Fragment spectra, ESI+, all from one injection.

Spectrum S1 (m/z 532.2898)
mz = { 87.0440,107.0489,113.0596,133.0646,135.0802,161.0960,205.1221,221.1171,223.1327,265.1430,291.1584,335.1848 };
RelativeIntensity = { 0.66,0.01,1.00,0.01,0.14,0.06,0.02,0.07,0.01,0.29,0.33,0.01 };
ion = ["C4H7O2+","","C6H9O2+","","C9H11O+","C11H13O+","","C13H17O3+","","C15H21O4+","C17H23O4+",""]
Call: C29H42NO8+; most likely C29H38O8 as [M+NH4]+. No structure assigned. Likely class: Benzene and substituted derivatives. RT 5.5 min.
Possible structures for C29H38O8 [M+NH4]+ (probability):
C=C(C)C(=O)OCCOCCOc1ccc(C(C)(C)c2ccc(OCCOCCOC(C)=O)cc2)cc1 (in silico), p=0.22
none of these, p=0.78

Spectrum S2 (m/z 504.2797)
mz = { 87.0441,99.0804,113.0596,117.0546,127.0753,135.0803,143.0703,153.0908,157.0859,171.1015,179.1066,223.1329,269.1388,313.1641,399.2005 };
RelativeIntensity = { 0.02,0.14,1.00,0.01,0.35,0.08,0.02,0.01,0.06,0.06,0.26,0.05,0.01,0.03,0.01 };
ion = ["","C6H11O+","C6H9O2+","","C7H11O2+","C9H11O+","","","C8H13O3+","C9H15O3+","C11H15O2+","C13H19O3+","","",""]
Call: C24H42NO10+; most likely C24H38O10 as [M+NH4]+. No structure assigned. RT 4.8 min.

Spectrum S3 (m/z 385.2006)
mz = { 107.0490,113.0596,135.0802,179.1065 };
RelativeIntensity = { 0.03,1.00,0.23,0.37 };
ion = ["","C6H9O2+","C9H11O+","C11H15O2+"]
Call: C23H29O5+; most likely C23H28O5 as [M+H]+. No structure assigned. Likely class: Benzene and substituted derivatives. RT 5.0 min.
Possible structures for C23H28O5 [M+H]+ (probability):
C=C(C)C(=O)OCCOc1ccc(C(C)(C)c2ccc(OCCO)cc2)cc1 (in silico), p=0.19
none of these, p=0.81

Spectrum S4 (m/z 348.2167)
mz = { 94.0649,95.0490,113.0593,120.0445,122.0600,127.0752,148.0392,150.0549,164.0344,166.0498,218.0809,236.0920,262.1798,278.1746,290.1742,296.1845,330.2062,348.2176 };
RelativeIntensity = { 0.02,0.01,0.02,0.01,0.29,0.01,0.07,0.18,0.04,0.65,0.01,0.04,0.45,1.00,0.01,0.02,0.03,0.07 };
ion = ["","","","","C7H8NO+","","C8H6NO2+","C8H8NO2+ loss of C12H22O2","","C8H8NO3+ loss of C12H22O","","","C16H24NO2+ loss of C4H6O2","C16H24NO3+ loss of C4H6O","","","","C20H30NO4+ (precursor)"]
Call: Composition C20H30NO4+; not identified further. Likely class: Benzene and substituted derivatives. RT 5.3 min.

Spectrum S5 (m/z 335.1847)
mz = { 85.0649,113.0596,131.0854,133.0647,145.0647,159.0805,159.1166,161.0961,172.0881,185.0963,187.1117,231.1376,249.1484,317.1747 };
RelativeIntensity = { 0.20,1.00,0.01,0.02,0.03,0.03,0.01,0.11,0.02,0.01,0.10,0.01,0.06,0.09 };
ion = ["C5H9O+","C6H9O2+","","","","","","C11H13O+ loss of C8H14O4","","","C13H15O+ loss of C6H12O4","","C15H21O3+ loss of C4H6O2","C19H25O4+ loss of H2O"]
Call: Composition C19H27O5+; not identified further. RT 4.8 min.

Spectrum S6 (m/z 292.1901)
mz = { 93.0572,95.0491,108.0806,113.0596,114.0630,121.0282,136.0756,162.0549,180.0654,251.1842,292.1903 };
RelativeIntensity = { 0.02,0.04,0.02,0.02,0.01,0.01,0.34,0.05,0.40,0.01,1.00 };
ion = ["","C6H7O+ loss of C11H19NO2","C7H10N+ loss of C10H16O3","C6H9O2+ loss of C11H17NO","","","C8H10NO+ loss of C9H16O2","C9H8NO2+ loss of C8H18O","C9H10NO3+ loss of C8H16","","C17H26NO3+ (precursor)"]
Call: C17H26NO3+; most likely C17H25NO3 as [M+H]+. No structure assigned. Likely class: Benzene and substituted derivatives. RT 5.5 min.
Possible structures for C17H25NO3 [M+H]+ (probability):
octyl 4-acetamidobenzoate, CCCCCCCCOC(=O)c1ccc(NC(C)=O)cc1 (in silico), p=0.14
CCCCCCCCOC(=O)c1ccc(N(C)C=O)cc1 (in silico), p=0.05
none of these, p=0.81

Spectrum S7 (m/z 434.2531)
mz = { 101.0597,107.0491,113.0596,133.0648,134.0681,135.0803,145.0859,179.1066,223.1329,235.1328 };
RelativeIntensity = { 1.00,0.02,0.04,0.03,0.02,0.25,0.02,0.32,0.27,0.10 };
ion = ["C5H9O2+","","C6H9O2+","","","C9H11O+","","C11H15O2+","C13H19O3+","C14H19O3+ loss of C10H17NO3"]
Call: C24H36NO6+; most likely C24H32O6 as [M+NH4]+. No structure assigned. Likely class: Benzene and substituted derivatives. RT 4.8 min.

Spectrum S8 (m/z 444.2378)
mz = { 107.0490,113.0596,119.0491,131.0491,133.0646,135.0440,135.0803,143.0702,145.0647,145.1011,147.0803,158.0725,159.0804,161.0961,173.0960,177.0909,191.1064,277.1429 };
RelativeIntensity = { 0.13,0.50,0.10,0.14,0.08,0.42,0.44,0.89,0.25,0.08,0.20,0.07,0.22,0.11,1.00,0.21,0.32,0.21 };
ion = ["C7H7O+","C6H9O2+","C8H7O+","C9H7O+","C9H9O+","C8H7O2+","C9H11O+","C7H11O3+","C10H9O+","C11H13+","C10H11O+","","C11H11O+","C11H13O+","C12H13O+","C11H13O2+","C12H15O2+","C16H21O4+ loss of C9H13NO2"]
Call: C25H34NO6+; most likely C25H30O6 as [M+NH4]+. No structure assigned. Likely class: Benzene and substituted derivatives. RT 5.2 min.
Possible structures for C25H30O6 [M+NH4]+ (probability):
C=C(C)C(=O)OCC(O)COc1ccc(C(C)(C)c2ccc(OCC3CO3)cc2)cc1, p=0.49
none of these, p=0.51

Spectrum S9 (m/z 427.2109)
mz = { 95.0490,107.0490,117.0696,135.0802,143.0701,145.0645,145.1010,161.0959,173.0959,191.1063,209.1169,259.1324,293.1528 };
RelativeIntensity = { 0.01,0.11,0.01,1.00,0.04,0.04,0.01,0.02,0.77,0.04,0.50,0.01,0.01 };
ion = ["","C7H7O+","","C9H11O+","C7H11O3+","","","","C12H13O+","","C12H17O3+","",""]
Call: Composition C25H31O6+; not identified further. Likely class: Benzene and substituted derivatives. RT 5.1 min.

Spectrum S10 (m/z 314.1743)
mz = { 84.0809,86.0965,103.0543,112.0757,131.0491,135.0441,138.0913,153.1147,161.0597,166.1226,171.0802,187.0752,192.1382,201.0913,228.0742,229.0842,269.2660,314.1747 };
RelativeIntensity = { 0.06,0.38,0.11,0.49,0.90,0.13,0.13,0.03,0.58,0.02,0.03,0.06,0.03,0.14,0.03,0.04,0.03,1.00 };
ion = ["C5H10N+","C5H12N+","C8H7+","C6H10NO+","C9H7O+ loss of C10H17NO2","C8H7O2+ loss of C11H17NO","C8H12NO+ loss of C11H12O2","","C10H9O2+ loss of C9H15NO","","","C12H11O2+ loss of C7H13NO","","C13H13O2+ loss of C6H11NO","","","","C19H24NO3+ (precursor)"]
Call: Composition C19H24NO3+; not identified further. Likely class: Benzodioxoles. RT 4.7 min.

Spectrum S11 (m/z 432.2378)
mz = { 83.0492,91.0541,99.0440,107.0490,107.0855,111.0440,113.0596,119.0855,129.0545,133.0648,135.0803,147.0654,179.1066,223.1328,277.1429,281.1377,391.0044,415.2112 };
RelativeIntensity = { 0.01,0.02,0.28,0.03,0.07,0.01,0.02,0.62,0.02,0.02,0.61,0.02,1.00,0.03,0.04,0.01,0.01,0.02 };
ion = ["","","C5H7O2+","","C8H11+","","","C9H11+","","","C9H11O+","","C11H15O2+","","","","",""]
Call: C24H34NO6+; most likely C24H30O6 as [M+NH4]+. No structure assigned. RT 4.7 min.

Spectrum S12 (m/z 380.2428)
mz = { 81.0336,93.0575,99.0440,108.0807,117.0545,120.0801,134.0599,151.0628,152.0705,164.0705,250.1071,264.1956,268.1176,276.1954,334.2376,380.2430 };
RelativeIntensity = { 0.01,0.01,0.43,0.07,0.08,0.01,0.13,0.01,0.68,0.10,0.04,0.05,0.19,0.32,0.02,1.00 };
ion = ["","","C5H7O2+","C7H10N+","C5H9O3+","","C8H8NO+","","C8H10NO2+","C9H10NO2+","C13H16NO4+ loss of C8H18O","C16H26NO2+ loss of C5H8O3","C13H18NO5+ loss of C8H16","C17H26NO2+ loss of C4H8O3","","C21H34NO5+ (precursor)"]
Call: C21H34NO5+; most likely C21H33NO5 as [M+H]+. No structure assigned. Likely class: Benzene and substituted derivatives. RT 5.3 min.

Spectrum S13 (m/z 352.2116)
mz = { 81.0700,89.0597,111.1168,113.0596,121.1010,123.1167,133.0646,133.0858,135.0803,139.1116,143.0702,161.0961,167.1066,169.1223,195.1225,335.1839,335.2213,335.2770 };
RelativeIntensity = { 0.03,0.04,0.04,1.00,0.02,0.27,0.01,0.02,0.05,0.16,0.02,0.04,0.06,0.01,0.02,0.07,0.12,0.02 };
ion = ["","","","C6H9O2+","","C9H15+","","","C9H11O+","C9H15O+","","","C10H15O2+ loss of C9H15NO3","","","C19H27O5+ loss of NH3","",""]
Call: C19H30NO5+; most likely C19H26O5 as [M+NH4]+. No structure assigned. RT 5.1 min.

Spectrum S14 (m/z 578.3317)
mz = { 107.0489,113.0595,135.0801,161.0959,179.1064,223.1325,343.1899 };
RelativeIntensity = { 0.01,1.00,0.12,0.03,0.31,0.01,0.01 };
ion = ["","C6H9O2+","C9H11O+","","C11H15O2+","",""]
Call: C31H48NO9+; most likely C31H44O9 as [M+NH4]+. No structure assigned. Likely class: Benzene and substituted derivatives. RT 4.8 min.
Possible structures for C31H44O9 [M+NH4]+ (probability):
C=C(C)C(=O)OCCOCCOCCOCCOc1ccc(C(C)(C)c2ccc(OCCOCCO)cc2)cc1 (in silico), p=0.18
none of these, p=0.82

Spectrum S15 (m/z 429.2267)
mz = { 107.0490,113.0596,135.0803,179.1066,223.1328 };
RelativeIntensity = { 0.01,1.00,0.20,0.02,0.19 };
ion = ["","C6H9O2+","C9H11O+","","C13H19O3+"]
Call: C25H33O6+; most likely C25H32O6 as [M+H]+. No structure assigned. Likely class: Benzene and substituted derivatives. RT 5.0 min.
Possible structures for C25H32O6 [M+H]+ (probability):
C=C(C)C(=O)OCCOc1ccc(C(C)(C)c2ccc(OCCOCCO)cc2)cc1 (in silico), p=0.15
none of these, p=0.85

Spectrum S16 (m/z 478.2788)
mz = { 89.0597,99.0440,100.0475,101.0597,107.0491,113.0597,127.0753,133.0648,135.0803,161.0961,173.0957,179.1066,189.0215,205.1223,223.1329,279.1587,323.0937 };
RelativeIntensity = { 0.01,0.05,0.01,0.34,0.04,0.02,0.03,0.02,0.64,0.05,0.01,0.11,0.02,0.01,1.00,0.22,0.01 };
ion = ["","C5H7O2+","","C5H9O2+","","","","","C9H11O+","C11H13O+","","C11H15O2+","","","C13H19O3+","C16H23O4+ loss of C10H17NO3",""]
Call: C26H40NO7+; most likely C26H36O7 as [M+NH4]+. No structure assigned. RT 4.7 min.

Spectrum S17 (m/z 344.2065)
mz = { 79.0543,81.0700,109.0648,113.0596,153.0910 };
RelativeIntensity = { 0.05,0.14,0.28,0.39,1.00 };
ion = ["C6H7+","C6H9+","C7H9O+","C6H9O2+","C9H13O2+ loss of C8H17NO4"]
Call: C17H30NO6+; most likely C17H26O6 as [M+NH4]+. No structure assigned. RT 4.7 min.

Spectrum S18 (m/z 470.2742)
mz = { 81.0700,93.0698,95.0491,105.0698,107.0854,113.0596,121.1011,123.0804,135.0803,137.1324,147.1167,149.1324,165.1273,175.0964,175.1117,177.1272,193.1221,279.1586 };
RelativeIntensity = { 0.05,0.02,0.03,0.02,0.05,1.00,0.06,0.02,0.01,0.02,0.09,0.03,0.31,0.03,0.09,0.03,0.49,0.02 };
ion = ["C6H9+","","","","C8H11+","C6H9O2+","C9H13+","","","","C11H15+","","C11H17O+","","C12H15O+","","C12H17O2+",""]
Call: C24H40NO8+; most likely C24H36O8 as [M+NH4]+. No structure assigned. RT 5.0 min.

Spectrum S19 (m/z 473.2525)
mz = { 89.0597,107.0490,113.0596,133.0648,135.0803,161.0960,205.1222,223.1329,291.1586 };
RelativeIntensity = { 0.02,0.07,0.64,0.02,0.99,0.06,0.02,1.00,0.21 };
ion = ["","C7H7O+","C6H9O2+","","C9H11O+","C11H13O+","","C13H19O3+","C17H23O4+ loss of C10H14O3"]
Call: C27H37O7+; most likely C27H36O7 as [M+H]+. No structure assigned. Likely class: Benzene and substituted derivatives. RT 4.9 min.
Possible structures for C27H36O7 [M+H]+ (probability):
C=C(C)C(=O)OCCOCCOc1ccc(C(C)(C)c2ccc(OCCOCCO)cc2)cc1 (in silico), p=0.10
none of these, p=0.90

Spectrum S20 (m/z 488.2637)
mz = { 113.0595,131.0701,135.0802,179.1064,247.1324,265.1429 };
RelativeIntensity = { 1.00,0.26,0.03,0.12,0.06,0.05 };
ion = ["C6H9O2+","C6H11O3+","","C11H15O2+","C15H19O3+","C15H21O4+"]
Call: C27H38NO7+; most likely C27H34O7 as [M+NH4]+. No structure assigned. Likely class: Benzene and substituted derivatives. RT 5.4 min.

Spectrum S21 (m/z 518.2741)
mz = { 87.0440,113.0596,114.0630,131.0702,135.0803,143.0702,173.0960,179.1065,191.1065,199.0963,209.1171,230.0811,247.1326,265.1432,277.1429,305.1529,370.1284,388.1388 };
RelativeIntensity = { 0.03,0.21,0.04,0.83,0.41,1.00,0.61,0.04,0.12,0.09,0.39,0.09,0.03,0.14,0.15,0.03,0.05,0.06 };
ion = ["","C6H9O2+","","C6H11O3+","C9H11O+","C7H11O3+","C12H13O+","C11H15O2+","C12H15O2+","C10H15O4+","C12H17O3+","C13H12NO3+","","C15H21O4+","C16H21O4+","","","C20H22NO7+ loss of C8H18O"]
Call: C28H40NO8+; most likely C28H36O8 as [M+NH4]+. No structure assigned. Likely class: Benzene and substituted derivatives. RT 4.9 min.
Possible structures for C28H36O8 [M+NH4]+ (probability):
C=C(C)C(=O)OCC(O)COc1ccc(C(C)(C)c2ccc(OCC(O)COC(=O)CC)cc2)cc1 (in silico), p=0.19
C=CC(O)OCC(O)COc1ccc(C(C)(C)c2ccc(OCC(O)COC3OC3C=C)cc2)cc1, p=0.04
none of these, p=0.77

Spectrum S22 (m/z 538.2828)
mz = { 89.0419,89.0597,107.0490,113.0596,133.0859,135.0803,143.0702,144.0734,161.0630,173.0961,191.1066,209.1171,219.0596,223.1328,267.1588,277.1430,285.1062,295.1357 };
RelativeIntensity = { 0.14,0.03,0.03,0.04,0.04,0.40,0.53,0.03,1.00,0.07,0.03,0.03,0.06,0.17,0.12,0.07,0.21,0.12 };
ion = ["C4H9S+","","","C6H9O2+","","C9H11O+","C7H11O3+","","C7H13O2S+","C12H13O+","","","","C13H19O3+","C15H23O4+","C16H21O4+","","C16H23O3S+"]
Call: C28H44NO7S+; most likely C28H40O7S as [M+NH4]+. No structure assigned. Likely class: Benzene and substituted derivatives. RT 5.2 min.

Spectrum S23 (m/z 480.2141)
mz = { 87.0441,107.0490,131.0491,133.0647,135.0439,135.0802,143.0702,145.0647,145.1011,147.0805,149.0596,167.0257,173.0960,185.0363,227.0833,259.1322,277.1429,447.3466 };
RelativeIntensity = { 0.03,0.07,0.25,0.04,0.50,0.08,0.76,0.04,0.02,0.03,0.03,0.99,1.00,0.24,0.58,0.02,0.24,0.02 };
ion = ["","C7H7O+","C9H7O+","","C8H7O2+","C9H11O+","C7H11O3+","","","","","C9H8ClO+","C12H13O+","C9H10ClO2+","C12H16ClO2+","","C16H21O4+",""]
Call: C25H35ClNO6+; most likely C25H31ClO6 as [M+NH4]+. No structure assigned. Likely class: Benzene and substituted derivatives. RT 5.1 min.
Possible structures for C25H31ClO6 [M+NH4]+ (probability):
C=C(C)C(=O)OCC(O)COc1ccc(C(C)(C)c2ccc(OCC(O)CCl)cc2)cc1 (in silico), p=0.22
none of these, p=0.78

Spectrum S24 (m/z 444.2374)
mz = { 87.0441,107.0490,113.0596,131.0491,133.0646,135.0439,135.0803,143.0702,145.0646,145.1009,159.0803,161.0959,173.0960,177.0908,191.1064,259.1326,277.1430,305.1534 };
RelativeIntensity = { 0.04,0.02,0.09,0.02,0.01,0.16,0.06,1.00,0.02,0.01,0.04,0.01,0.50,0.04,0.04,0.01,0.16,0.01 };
ion = ["C4H7O2+","","C6H9O2+","","","C8H7O2+","C9H11O+","C7H11O3+","","","","","C12H13O+","","","","C16H21O4+ loss of C9H13NO2",""]
Call: C25H34NO6+; most likely C25H30O6 as [M+NH4]+. No structure assigned. Likely class: Benzene and substituted derivatives. RT 4.7 min.
Possible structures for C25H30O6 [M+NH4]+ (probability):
C=C(C)C(=O)OCC(O)COc1ccc(C(C)(C)c2ccc(OCC3CO3)cc2)cc1, p=0.49
none of these, p=0.51

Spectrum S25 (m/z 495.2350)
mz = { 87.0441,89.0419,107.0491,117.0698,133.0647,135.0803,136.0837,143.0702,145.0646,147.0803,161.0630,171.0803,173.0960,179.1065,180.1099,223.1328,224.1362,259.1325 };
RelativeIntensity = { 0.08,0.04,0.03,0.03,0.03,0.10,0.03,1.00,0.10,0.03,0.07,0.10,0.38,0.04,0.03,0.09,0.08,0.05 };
ion = ["C4H7O2+","","","","","C9H11O+","","C7H11O3+","C10H9O+","","","C12H11O+","C12H13O+","","","C13H19O3+","","C16H19O3+"]
Call: Composition C29H35O7+; not identified further. Likely class: Benzene and substituted derivatives. RT 5.2 min.

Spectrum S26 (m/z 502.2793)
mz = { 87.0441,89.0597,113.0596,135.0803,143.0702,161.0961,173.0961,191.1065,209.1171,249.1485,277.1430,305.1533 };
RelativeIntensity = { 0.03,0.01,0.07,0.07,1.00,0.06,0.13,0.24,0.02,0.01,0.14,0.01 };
ion = ["","","C6H9O2+","C9H11O+","C7H11O3+","C11H13O+","C12H13O+","C12H15O2+","","","C16H21O4+",""]
Call: C28H40NO7+; most likely C28H36O7 as [M+NH4]+. No structure assigned. Likely class: Benzene and substituted derivatives. RT 5.4 min.

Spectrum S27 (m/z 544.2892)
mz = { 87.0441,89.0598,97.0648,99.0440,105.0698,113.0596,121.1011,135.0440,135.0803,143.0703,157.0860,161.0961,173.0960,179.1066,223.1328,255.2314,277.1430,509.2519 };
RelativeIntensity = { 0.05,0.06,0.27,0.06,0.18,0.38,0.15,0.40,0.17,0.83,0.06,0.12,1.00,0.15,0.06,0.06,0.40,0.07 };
ion = ["C4H7O2+","","C6H9O+","C5H7O2+","C8H9+","C6H9O2+","C9H13+","C8H7O2+","C9H11O+","C7H11O3+","C8H13O3+","C11H13O+","C12H13O+","C11H15O2+","C13H19O3+","C16H31O2+","C16H21O4+","C30H37O7+ loss of H2O + NH3"]
Call: C30H42NO8+; most likely C30H38O8 as [M+NH4]+. No structure assigned. Likely class: Benzene and substituted derivatives. RT 5.3 min.
Possible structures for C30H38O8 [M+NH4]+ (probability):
C=C(C)C(=O)OCC(O)COc1ccc(C(C)(C)c2ccc(OCC(COC(=O)C(=C)C)OC)cc2)cc1 (in silico), p=0.09
C=C(C)C(=O)OCC(O)COc1ccc(C(C)(C)c2ccc(OCC(COC)OC(=O)C(=C)C)cc2)cc1 (in silico), p=0.06
C=C(C)C(=O)OCC(O)COc1ccc(C(C)(C)c2ccc(OCC(O)COC(=O)C(=C)C)cc2C)cc1, p=0.05
none of these, p=0.80

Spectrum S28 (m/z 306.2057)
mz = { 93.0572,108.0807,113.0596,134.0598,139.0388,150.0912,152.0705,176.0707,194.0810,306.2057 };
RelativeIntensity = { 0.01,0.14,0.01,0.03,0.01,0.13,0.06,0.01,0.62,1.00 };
ion = ["","C7H10N+ loss of C11H18O3","","C8H8NO+ loss of C10H20O2","","C9H12NO+ loss of C9H16O2","C8H10NO2+ loss of C10H18O","","C10H12NO3+ loss of C8H16","C18H28NO3+ (precursor)"]
Call: C18H28NO3+; most likely C18H27NO3 as [M+H]+. No structure assigned. Likely class: Benzene and substituted derivatives. RT 5.4 min.

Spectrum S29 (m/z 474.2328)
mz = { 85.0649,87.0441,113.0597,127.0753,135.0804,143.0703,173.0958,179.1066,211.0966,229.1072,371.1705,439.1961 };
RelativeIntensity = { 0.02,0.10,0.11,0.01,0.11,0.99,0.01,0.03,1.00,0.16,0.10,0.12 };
ion = ["","C4H7O2+","C6H9O2+","","C9H11O+","C7H11O3+","","","C11H15O4+","C11H17O5+","C18H27O8+ loss of C4H9NO2","C22H31O9+ loss of H2O + NH3"]
Call: C22H36NO10+; most likely C22H32O10 as [M+NH4]+. No structure assigned. Likely class: Carboxylic acids and derivatives. RT 4.7 min.
Possible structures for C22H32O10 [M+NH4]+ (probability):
C=C(C)C(=O)OCC(O)COC(=O)C1CCCCC1C(=O)OCC(O)COC(=O)C(=C)C, p=0.17
C=C(C)C(=O)OCC(O)COC(=O)C1CCC(C(=O)OCC(O)COC(=O)C(=C)C)CC1, p=0.12
C=C(C)C(=O)OCC(O)COC(=O)C(=C)CC(C)(C)C(=O)OCC(O)COC(=O)C(=C)C, p=0.09
none of these, p=0.62

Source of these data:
Species: Homo sapiens
Mass spectrometer: Q Exactive
Method: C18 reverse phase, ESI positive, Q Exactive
Extract: methanol-water (1:1)
Clinical group: no disease reported
Material: tooth powder
Title: phase2 1000 teeth
